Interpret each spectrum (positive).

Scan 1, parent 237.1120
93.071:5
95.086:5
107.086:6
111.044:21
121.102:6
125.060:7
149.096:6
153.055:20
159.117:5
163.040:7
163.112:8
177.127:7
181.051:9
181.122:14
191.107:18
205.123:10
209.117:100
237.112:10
The ion is C13H17O4+. Confidence 0.99. Observed at 10.1 min.
Peaks: m/z 93.071 C7H9+; m/z 95.086 C7H11+; m/z 107.086 C8H11+; m/z 111.044 C6H7O2+; m/z 121.102 C9H13+; m/z 125.060 C7H9O2+; m/z 149.096 C10H13O+ loss of C3H4O3; m/z 153.055 C8H9O3+ loss of C5H8O; m/z 159.117 C12H15+ loss of CH2O4; m/z 163.040 C9H7O3+ loss of C4H10O; m/z 163.112 C11H15O+ loss of C2H2O3; m/z 181.051 C9H9O4+ loss of C4H8; m/z 181.122 C11H17O2+ loss of C2O2; m/z 191.107 C12H15O2+ loss of CH2O2; m/z 209.117 C12H17O3+ loss of CO; m/z 237.112 C13H17O4+ (precursor)

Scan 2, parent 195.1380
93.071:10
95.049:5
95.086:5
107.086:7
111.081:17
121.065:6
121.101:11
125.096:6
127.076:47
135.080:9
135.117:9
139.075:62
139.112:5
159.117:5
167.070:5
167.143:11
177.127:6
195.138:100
The ion is C12H19O2+. Confidence 1.00. Observed at 10.2 min.
Peaks: m/z 93.071 C7H9+; m/z 95.049 C6H7O+; m/z 95.086 C7H11+; m/z 107.086 C8H11+ loss of C4H8O2; m/z 111.081 C7H11O+ loss of C5H8O; m/z 121.065 C8H9O+ loss of C4H10O; m/z 121.101 C9H13+ loss of C3H6O2; m/z 125.096 C8H13O+ loss of C4H6O; m/z 127.076 C7H11O2+ loss of C5H8; m/z 135.080 C9H11O+ loss of C3H8O; m/z 135.117 C10H15+ loss of C2H4O2; m/z 139.075 C8H11O2+ loss of C4H8; m/z 139.112 C9H15O+ loss of C3H4O; m/z 159.117 C12H15+ loss of 2 H2O; m/z 167.143 C11H19O+ loss of CO; m/z 177.127 C12H17O+ loss of H2O; m/z 195.138 C12H19O2+ (precursor)

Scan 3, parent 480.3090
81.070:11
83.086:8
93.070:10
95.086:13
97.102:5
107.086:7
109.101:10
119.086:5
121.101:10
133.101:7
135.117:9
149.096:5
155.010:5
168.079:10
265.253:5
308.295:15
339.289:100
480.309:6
Fragments are those of a lysophosphatidylethanolamine. Mass fits LPE 18:1, C23H46NO7P, as [M+H]+. Observed at 10.3 min.
Peaks: m/z 81.070 C6H9+; m/z 83.086 C6H11+; m/z 93.070 C7H9+; m/z 95.086 C7H11+; m/z 97.102 C7H13+; m/z 107.086 C8H11+; m/z 109.101 C8H13+; m/z 119.086 C9H11+; m/z 121.101 C9H13+; m/z 135.117 C10H15+; m/z 149.096 C10H13O+; m/z 155.010 C3H8O5P+; m/z 168.079 C5H15NO3P+; m/z 265.253 C18H33O+; m/z 308.295 C20H38NO+; m/z 339.289 C21H39O3+; m/z 480.309 C23H47NO7P+ (precursor)

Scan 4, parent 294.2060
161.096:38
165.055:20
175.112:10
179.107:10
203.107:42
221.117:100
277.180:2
The ion is C17H28NO3+. Class: Benzene and substituted derivatives. Confidence 1.00. Observed at 10.4 min.
Peaks: m/z 161.096 C11H13O+; m/z 165.055 C9H9O3+; m/z 175.112 C12H15O+; m/z 179.107 C11H15O2+; m/z 221.117 C13H17O3+ loss of C4H11N

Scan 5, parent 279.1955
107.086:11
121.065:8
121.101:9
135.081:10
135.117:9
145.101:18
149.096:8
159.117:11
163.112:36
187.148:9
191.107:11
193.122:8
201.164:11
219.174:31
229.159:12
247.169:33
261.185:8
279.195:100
The ion is C17H27O3+. Confidence 1.00. Observed at 10.1 min.
Peaks: m/z 107.086 C8H11+; m/z 121.065 C8H9O+; m/z 121.101 C9H13+; m/z 135.081 C9H11O+; m/z 135.117 C10H15+; m/z 145.101 C11H13+; m/z 149.096 C10H13O+; m/z 159.117 C12H15+; m/z 163.112 C11H15O+; m/z 187.148 C14H19+ loss of C3H8O3; m/z 191.107 C12H15O2+ loss of C5H12O; m/z 193.122 C12H17O2+ loss of C5H10O; m/z 201.164 C15H21+ loss of C2H6O3; m/z 219.174 C15H23O+ loss of C2H4O2; m/z 229.159 C16H21O+ loss of CH6O2; m/z 247.169 C16H23O2+ loss of CH4O; m/z 261.185 C17H25O2+ loss of H2O; m/z 279.195 C17H27O3+ (precursor)

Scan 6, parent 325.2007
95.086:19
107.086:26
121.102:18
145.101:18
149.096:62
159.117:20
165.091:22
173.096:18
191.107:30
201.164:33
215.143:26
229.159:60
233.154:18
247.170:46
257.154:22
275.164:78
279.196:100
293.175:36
The ion is C18H29O5+. Confidence 1.00. Observed at 10.0 min.
Peaks: m/z 95.086 C7H11+; m/z 107.086 C8H11+; m/z 121.102 C9H13+; m/z 145.101 C11H13+; m/z 149.096 C10H13O+; m/z 159.117 C12H15+; m/z 165.091 C10H13O2+; m/z 173.096 C12H13O+; m/z 191.107 C12H15O2+; m/z 201.164 C15H21+; m/z 215.143 C15H19O+; m/z 229.159 C16H21O+ loss of C2H8O4; m/z 233.154 C15H21O2+ loss of C3H8O3; m/z 247.170 C16H23O2+ loss of C2H6O3; m/z 257.154 C17H21O2+ loss of CH8O3; m/z 275.164 C17H23O3+ loss of CH6O2; m/z 279.196 C17H27O3+ loss of CH2O2; m/z 293.175 C17H25O4+ loss of CH4O

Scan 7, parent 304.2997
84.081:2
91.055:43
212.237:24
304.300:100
Benzododecinium, CCCCCCCCCCCC[N+](C)(C)Cc1ccccc1 or a close isomer (C21H38N, [M]+). Class: Benzene and substituted derivatives. Confidence 0.97. Observed at 10.0 min.
Peaks: m/z 84.081 C5H10N+; m/z 91.055 C7H7+; m/z 212.237 C14H30N+ loss of C7H8; m/z 304.300 C21H38N+ (precursor)
Structure candidates for C21H38N [M]+, most likely first: 0.97 Benzododecinium, CCCCCCCCCCCC[N+](C)(C)Cc1ccccc1; 0.03 other

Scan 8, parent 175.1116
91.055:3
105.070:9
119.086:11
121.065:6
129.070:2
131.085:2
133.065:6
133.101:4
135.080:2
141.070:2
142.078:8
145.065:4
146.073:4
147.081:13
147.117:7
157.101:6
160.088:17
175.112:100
The ion is C12H15O+. Confidence 1.00. Observed at 10.4 min.
Peaks: m/z 91.055 C7H7+ loss of C5H8O; m/z 105.070 C8H9+ loss of C4H6O; m/z 119.086 C9H11+ loss of C3H4O; m/z 121.065 C8H9O+ loss of C4H6; m/z 129.070 C10H9+ loss of C2H6O; m/z 131.085 C10H11+ loss of C2H4O; m/z 133.065 C9H9O+ loss of C3H6; m/z 135.080 C9H11O+ loss of C3H4; m/z 141.070 C11H9+ loss of CH6O; m/z 142.078 C11H10+•; m/z 145.065 C10H9O+ loss of C2H6; m/z 146.073 C10H10O+•; m/z 147.081 C10H11O+ loss of C2H4; m/z 147.117 C11H15+ loss of CO; m/z 157.101 C12H13+ loss of H2O; m/z 160.088 C11H12O+•; m/z 175.112 C12H15O+ (precursor)

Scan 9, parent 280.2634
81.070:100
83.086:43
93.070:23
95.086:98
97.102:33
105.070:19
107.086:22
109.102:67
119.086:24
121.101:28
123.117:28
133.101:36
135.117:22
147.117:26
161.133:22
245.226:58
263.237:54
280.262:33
The ion is C18H34NO+. Class: Fatty Acyls. Confidence 0.99. Observed at 10.1 min.
Peaks: m/z 81.070 C6H9+; m/z 83.086 C6H11+; m/z 93.070 C7H9+; m/z 95.086 C7H11+; m/z 97.102 C7H13+; m/z 105.070 C8H9+; m/z 107.086 C8H11+; m/z 109.102 C8H13+; m/z 119.086 C9H11+; m/z 121.101 C9H13+; m/z 123.117 C9H15+; m/z 135.117 C10H15+; m/z 147.117 C11H15+; m/z 245.226 C18H29+ loss of H2O + NH3; m/z 263.237 C18H31O+ loss of NH3; m/z 280.262 C18H34NO+ (precursor)

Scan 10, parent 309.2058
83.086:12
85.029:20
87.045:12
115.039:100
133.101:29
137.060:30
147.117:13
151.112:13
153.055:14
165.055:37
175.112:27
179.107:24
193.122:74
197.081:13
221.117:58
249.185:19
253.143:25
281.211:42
The ion is C18H29O4+. Confidence 1.00. Observed at 10.3 min.
Peaks: m/z 83.086 C6H11+; m/z 85.029 C4H5O2+; m/z 87.045 C4H7O2+; m/z 115.039 C5H7O3+; m/z 137.060 C8H9O2+; m/z 147.117 C11H15+; m/z 151.112 C10H15O+; m/z 153.055 C8H9O3+; m/z 165.055 C9H9O3+; m/z 175.112 C12H15O+; m/z 179.107 C11H15O2+; m/z 193.122 C12H17O2+; m/z 197.081 C10H13O4+; m/z 221.117 C13H17O3+ loss of C5H12O; m/z 249.185 C16H25O2+ loss of C2H4O2; m/z 253.143 C14H21O4+ loss of C4H8; m/z 281.211 C17H29O3+ loss of CO

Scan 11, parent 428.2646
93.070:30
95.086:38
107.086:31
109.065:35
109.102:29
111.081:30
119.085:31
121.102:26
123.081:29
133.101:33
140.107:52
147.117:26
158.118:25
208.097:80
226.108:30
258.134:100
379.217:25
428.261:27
The ion is C22H38NO7+. Confidence 1.00. Observed at 10.1 min.
Peaks: m/z 93.070 C7H9+; m/z 95.086 C7H11+; m/z 107.086 C8H11+; m/z 109.065 C7H9O+; m/z 109.102 C8H13+; m/z 111.081 C7H11O+; m/z 119.085 C9H11+; m/z 121.102 C9H13+; m/z 123.081 C8H11O+; m/z 147.117 C11H15+; m/z 158.118 C8H16NO2+; m/z 208.097 C11H14NO3+; m/z 226.108 C11H16NO4+; m/z 258.134 C12H20NO5+; m/z 428.261 C22H38NO7+ (precursor)

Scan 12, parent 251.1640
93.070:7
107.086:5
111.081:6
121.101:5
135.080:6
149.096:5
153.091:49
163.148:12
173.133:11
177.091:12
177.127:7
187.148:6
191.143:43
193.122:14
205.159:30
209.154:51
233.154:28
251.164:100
The ion is C15H23O3+. Confidence 1.00. Observed at 10.2 min.
Peaks: m/z 93.070 C7H9+; m/z 107.086 C8H11+; m/z 111.081 C7H11O+; m/z 121.101 C9H13+; m/z 135.080 C9H11O+; m/z 149.096 C10H13O+; m/z 153.091 C9H13O2+ loss of C6H10O; m/z 163.148 C12H19+ loss of C3H4O3; m/z 173.133 C13H17+ loss of C2H6O3; m/z 177.091 C11H13O2+ loss of C4H10O; m/z 177.127 C12H17O+ loss of C3H6O2; m/z 187.148 C14H19+ loss of CH2O2 + H2O; m/z 191.143 C13H19O+ loss of C2H4O2; m/z 193.122 C12H17O2+ loss of C3H6O; m/z 205.159 C14H21O+ loss of CH2O2; m/z 209.154 C13H21O2+ loss of C2H2O; m/z 233.154 C15H21O2+ loss of H2O; m/z 251.164 C15H23O3+ (precursor)

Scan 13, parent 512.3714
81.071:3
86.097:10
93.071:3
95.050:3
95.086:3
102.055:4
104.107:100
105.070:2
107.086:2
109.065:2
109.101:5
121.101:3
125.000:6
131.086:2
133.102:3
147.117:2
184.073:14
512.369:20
The ion is C25H55NO7P+. Class: Glycerophospholipids. Confidence 0.96. Observed at 10.2 min.
Peaks: m/z 86.097 C5H12N+; m/z 104.107 C5H14NO+; m/z 109.101 C8H13+; m/z 125.000 C2H6O4P+; m/z 184.073 C5H15NO4P+; m/z 512.369 C25H55NO7P+ (precursor)

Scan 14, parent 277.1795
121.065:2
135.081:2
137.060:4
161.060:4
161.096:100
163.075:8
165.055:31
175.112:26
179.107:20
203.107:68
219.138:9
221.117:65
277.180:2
The ion is C17H25O3+. Confidence 1.00. Observed at 10.4 min.
Peaks: m/z 161.096 C11H13O+; m/z 163.075 C10H11O2+; m/z 165.055 C9H9O3+; m/z 175.112 C12H15O+; m/z 179.107 C11H15O2+ loss of C6H10O; m/z 203.107 C13H15O2+ loss of C4H10O; m/z 219.138 C14H19O2+ loss of C3H6O; m/z 221.117 C13H17O3+ loss of C4H8; m/z 277.180 C17H25O3+ (precursor)
Structure candidates for C17H24O3 [M+H]+, most likely first: 0.10 CC(C)(C)C1=CC(=CC(=O)CO)C=C(C(C)(C)C)C1=O; 0.90 other

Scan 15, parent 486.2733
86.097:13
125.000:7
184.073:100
Unassigned. Observed at 10.1 min.

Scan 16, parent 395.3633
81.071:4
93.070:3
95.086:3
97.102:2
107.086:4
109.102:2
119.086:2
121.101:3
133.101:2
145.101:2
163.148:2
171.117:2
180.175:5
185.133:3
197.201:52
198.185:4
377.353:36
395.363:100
Tentative composition C24H47N2O2+. Confidence 0.78. Observed at 10.0 min.
Peaks: m/z 81.071 C6H9+; m/z 93.070 C7H9+; m/z 95.086 C7H11+; m/z 107.086 C8H11+; m/z 109.102 C8H13+; m/z 121.101 C9H13+; m/z 180.175 C12H22N+; m/z 185.133 C14H17+; m/z 197.201 C12H25N2+; m/z 198.185 C12H24NO+; m/z 377.353 C24H45N2O+ loss of H2O; m/z 395.363 C24H47N2O2+ (precursor)

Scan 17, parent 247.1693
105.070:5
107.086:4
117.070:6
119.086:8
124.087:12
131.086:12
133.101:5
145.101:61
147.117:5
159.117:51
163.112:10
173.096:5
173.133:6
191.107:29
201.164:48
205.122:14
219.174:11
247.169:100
The ion is C16H23O2+. Confidence 1.00. Observed at 10.3 min.
Peaks: m/z 105.070 C8H9+; m/z 107.086 C8H11+; m/z 117.070 C9H9+; m/z 119.086 C9H11+; m/z 131.086 C10H11+; m/z 145.101 C11H13+; m/z 147.117 C11H15+; m/z 159.117 C12H15+ loss of C4H8O2; m/z 163.112 C11H15O+ loss of C5H8O; m/z 173.096 C12H13O+ loss of C4H10O; m/z 173.133 C13H17+ loss of C3H6O2; m/z 191.107 C12H15O2+ loss of C4H8; m/z 201.164 C15H21+ loss of CH2O2; m/z 205.122 C13H17O2+ loss of C3H6; m/z 219.174 C15H23O+ loss of CO; m/z 247.169 C16H23O2+ (precursor)

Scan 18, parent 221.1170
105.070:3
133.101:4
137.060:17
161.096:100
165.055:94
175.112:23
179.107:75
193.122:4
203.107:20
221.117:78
The ion is C13H17O3+. Confidence 1.00. Observed at 10.3 min.
Peaks: m/z 137.060 C8H9O2+ loss of C5H8O; m/z 161.096 C11H13O+ loss of C2H4O2; m/z 165.055 C9H9O3+ loss of C4H8; m/z 175.112 C12H15O+ loss of CH2O2; m/z 179.107 C11H15O2+ loss of C2H2O; m/z 193.122 C12H17O2+ loss of CO; m/z 203.107 C13H15O2+ loss of H2O; m/z 221.117 C13H17O3+ (precursor)

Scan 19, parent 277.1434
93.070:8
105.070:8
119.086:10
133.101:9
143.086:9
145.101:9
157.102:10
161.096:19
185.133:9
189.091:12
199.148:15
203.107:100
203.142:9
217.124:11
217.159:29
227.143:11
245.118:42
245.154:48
The ion is C16H21O4+. Confidence 1.00. Observed at 10.1 min.
Peaks: m/z 93.070 C7H9+; m/z 105.070 C8H9+; m/z 119.086 C9H11+; m/z 143.086 C11H11+; m/z 145.101 C11H13+; m/z 157.102 C12H13+; m/z 161.096 C11H13O+; m/z 185.133 C14H17+ loss of C2H4O4; m/z 189.091 C12H13O2+ loss of C4H8O2; m/z 199.148 C15H19+ loss of CH2O4; m/z 203.107 C13H15O2+ loss of C3H6O2; m/z 217.124 C14H17O2+ loss of C2H4O2; m/z 245.118 C15H17O3+ loss of CH4O

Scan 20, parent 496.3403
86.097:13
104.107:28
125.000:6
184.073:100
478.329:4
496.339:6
Fragments are those of a lysophosphatidylcholine. Mass fits LPC 16:0, C24H50NO7P, as [M+H]+. The spectrum gives chain length, not branching or attachment site. Observed at 10.2 min.
Peaks: m/z 86.097 C5H12N+; m/z 104.107 C5H14NO+; m/z 125.000 C2H6O4P+; m/z 184.073 C5H15NO4P+; m/z 496.339 C24H51NO7P+ (precursor)

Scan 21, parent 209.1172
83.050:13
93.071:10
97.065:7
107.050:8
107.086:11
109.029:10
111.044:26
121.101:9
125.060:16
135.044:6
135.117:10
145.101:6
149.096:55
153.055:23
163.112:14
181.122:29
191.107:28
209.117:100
The ion is C12H17O3+. Confidence 1.00. Observed at 10.1 min.
Peaks: m/z 83.050 C5H7O+; m/z 93.071 C7H9+; m/z 97.065 C6H9O+; m/z 107.050 C7H7O+; m/z 107.086 C8H11+; m/z 109.029 C6H5O2+; m/z 111.044 C6H7O2+ loss of C6H10O; m/z 121.101 C9H13+ loss of C3H4O3; m/z 125.060 C7H9O2+ loss of C5H8O; m/z 135.044 C8H7O2+ loss of C4H10O; m/z 135.117 C10H15+ loss of C2H2O3; m/z 145.101 C11H13+ loss of CH2O2 + H2O; m/z 149.096 C10H13O+ loss of C2H4O2; m/z 153.055 C8H9O3+ loss of C4H8; m/z 163.112 C11H15O+ loss of CH2O2; m/z 181.122 C11H17O2+ loss of CO; m/z 191.107 C12H15O2+ loss of H2O; m/z 209.117 C12H17O3+ (precursor)

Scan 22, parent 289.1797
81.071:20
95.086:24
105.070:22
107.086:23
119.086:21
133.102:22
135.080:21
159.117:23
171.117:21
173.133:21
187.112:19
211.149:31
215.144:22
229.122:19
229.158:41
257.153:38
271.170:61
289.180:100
The ion is C18H25O3+. Confidence 1.00. Observed at 10.3 min.
Peaks: m/z 81.071 C6H9+; m/z 95.086 C7H11+; m/z 105.070 C8H9+; m/z 107.086 C8H11+; m/z 119.086 C9H11+; m/z 135.080 C9H11O+; m/z 159.117 C12H15+; m/z 171.117 C13H15+; m/z 173.133 C13H17+; m/z 187.112 C13H15O+; m/z 211.149 C16H19+ loss of C2H6O3; m/z 215.144 C15H19O+ loss of C3H6O2; m/z 229.122 C15H17O2+ loss of C3H8O; m/z 271.170 C18H23O2+ loss of H2O; m/z 289.180 C18H25O3+ (precursor)

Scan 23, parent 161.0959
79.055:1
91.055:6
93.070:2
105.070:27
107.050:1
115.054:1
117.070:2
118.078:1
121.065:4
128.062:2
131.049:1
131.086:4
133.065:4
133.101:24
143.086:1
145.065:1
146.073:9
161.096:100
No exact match. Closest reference: 4-Phenyl-3-buten-2-one, CC(=O)C=Cc1ccccc1 ([M+H]+ 147.0804), shifted by +14.0157 (+CH2). Likely C11H12O, observed as [M+H]+. Probably one more CH2 (methylated form or homolog); the site is not known. The link is tentative. Possibly an in-source product of scan 18. Observed at 10.3 min.
Peaks: m/z 79.055 C6H7+ loss of C5H6O; m/z 91.055 C7H7+ loss of C4H6O; m/z 93.070 C7H9+ loss of C4H4O; m/z 105.070 C8H9+ loss of C3H4O; m/z 107.050 C7H7O+ loss of C4H6; m/z 115.054 C9H7+ loss of C2H6O; m/z 117.070 C9H9+ loss of C2H4O; m/z 121.065 C8H9O+ loss of C3H4; m/z 131.049 C9H7O+ loss of C2H6; m/z 131.086 C10H11+ loss of CH2O; m/z 143.086 C11H11+ loss of H2O; m/z 145.065 C10H9O+ loss of CH4; m/z 146.073 C10H10O+•; m/z 161.096 C11H13O+ (precursor)

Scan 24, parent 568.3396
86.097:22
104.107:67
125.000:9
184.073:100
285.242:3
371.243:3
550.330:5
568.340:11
Fragments are those of a lysophosphatidylcholine. Mass fits LPC 22:6, C30H50NO7P, as [M+H]+. Observed at 10.0 min.
Peaks: m/z 86.097 C5H12N+; m/z 104.107 C5H14NO+; m/z 125.000 C2H6O4P+; m/z 184.073 C5H15NO4P+; m/z 550.330 C30H49NO6P+ loss of H2O; m/z 568.340 C30H51NO7P+ (precursor)

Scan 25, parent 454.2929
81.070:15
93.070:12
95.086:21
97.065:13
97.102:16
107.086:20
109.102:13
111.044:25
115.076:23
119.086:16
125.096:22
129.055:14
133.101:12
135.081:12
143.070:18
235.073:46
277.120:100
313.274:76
lysophosphatidylethanolamine; LPE 16:0; C21H44NO7P; [M+H]+. The spectrum gives chain length, not branching or attachment site. Observed at 10.2 min.
Peaks: m/z 81.070 C6H9+; m/z 93.070 C7H9+; m/z 95.086 C7H11+; m/z 97.065 C6H9O+; m/z 97.102 C7H13+; m/z 107.086 C8H11+; m/z 109.102 C8H13+; m/z 111.044 C6H7O2+; m/z 115.076 C6H11O2+; m/z 119.086 C9H11+; m/z 125.096 C8H13O+; m/z 129.055 C6H9O3+; m/z 135.081 C9H11O+; m/z 143.070 C7H11O3+; m/z 235.073 C9H16O5P+; m/z 313.274 C19H37O3+

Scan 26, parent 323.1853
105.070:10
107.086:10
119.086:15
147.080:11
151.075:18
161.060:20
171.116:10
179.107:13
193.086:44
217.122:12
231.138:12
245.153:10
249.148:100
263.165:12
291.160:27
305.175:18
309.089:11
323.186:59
Ion C18H27O5+, likely [M+H]+ of C18H26O5; structure open. Confidence 0.84. Observed at 10.1 min.
Peaks: m/z 105.070 C8H9+; m/z 107.086 C8H11+; m/z 119.086 C9H11+; m/z 147.080 C10H11O+; m/z 151.075 C9H11O2+; m/z 161.060 C10H9O2+; m/z 171.116 C13H15+; m/z 179.107 C11H15O2+; m/z 193.086 C11H13O3+; m/z 217.122 C14H17O2+; m/z 231.138 C15H19O2+ loss of C3H8O3; m/z 245.153 C16H21O2+ loss of C2H6O3; m/z 249.148 C15H21O3+ loss of C3H6O2; m/z 263.165 C16H23O3+ loss of C2H4O2; m/z 291.160 C17H23O4+ loss of CH4O; m/z 305.175 C18H25O4+ loss of H2O; m/z 323.186 C18H27O5+ (precursor)

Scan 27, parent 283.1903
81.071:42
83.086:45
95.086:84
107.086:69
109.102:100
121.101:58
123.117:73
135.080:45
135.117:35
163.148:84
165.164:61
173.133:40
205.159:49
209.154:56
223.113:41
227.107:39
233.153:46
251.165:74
Ion C16H27O4+, likely [M+H]+ of C16H26O4; structure open. Confidence 0.82. Observed at 10.2 min.
Peaks: m/z 81.071 C6H9+; m/z 83.086 C6H11+; m/z 95.086 C7H11+; m/z 107.086 C8H11+; m/z 109.102 C8H13+; m/z 121.101 C9H13+; m/z 123.117 C9H15+; m/z 135.080 C9H11O+; m/z 135.117 C10H15+; m/z 163.148 C12H19+; m/z 165.164 C12H21+; m/z 173.133 C13H17+; m/z 205.159 C14H21O+ loss of C2H6O3; m/z 209.154 C13H21O2+ loss of C3H6O2; m/z 251.165 C15H23O3+ loss of CH4O

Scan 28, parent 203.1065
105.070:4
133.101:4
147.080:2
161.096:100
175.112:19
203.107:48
The ion is C13H15O2+. Confidence 1.00. Observed at 10.3 min.
Peaks: m/z 161.096 C11H13O+ loss of C2H2O; m/z 175.112 C12H15O+ loss of CO; m/z 203.107 C13H15O2+ (precursor)

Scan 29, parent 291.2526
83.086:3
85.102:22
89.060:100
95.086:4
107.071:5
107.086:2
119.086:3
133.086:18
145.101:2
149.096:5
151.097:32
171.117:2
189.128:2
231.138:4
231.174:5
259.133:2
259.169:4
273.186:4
Ion C16H35O4+, likely [M+H]+ of C16H34O4; structure open. Class: Organooxygen compounds. Confidence 0.95. Observed at 10.4 min.
Peaks: m/z 85.102 C6H13+; m/z 107.071 C4H11O3+; m/z 151.097 C6H15O4+
Structure candidates for C16H34O4 [M+H]+, most likely first: 0.30 2-[2-(2-decoxyethoxy)ethoxy]ethanol, CCCCCCCCCCOCCOCCOCCO; 0.16 2-[2-[2-(8-methylnonoxy)ethoxy]ethoxy]ethanol, CC(C)CCCCCCCOCCOCCOCCO; 0.06 2-[2-[2-(7-methylnonoxy)ethoxy]ethoxy]ethanol, CCC(C)CCCCCCOCCOCCOCCO; 0.06 2-[2-[2-(3-methylnonoxy)ethoxy]ethoxy]ethanol, CCCCCCC(C)CCOCCOCCOCCO; 0.42 other

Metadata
Source given for the study: environmental samples
Acquired on: Q Exactive
Preparation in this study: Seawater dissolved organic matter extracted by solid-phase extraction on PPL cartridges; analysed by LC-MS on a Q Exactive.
Extract: solid-phase extraction, PPL cartridge
Material: seawater dissolved organic matter
Setting: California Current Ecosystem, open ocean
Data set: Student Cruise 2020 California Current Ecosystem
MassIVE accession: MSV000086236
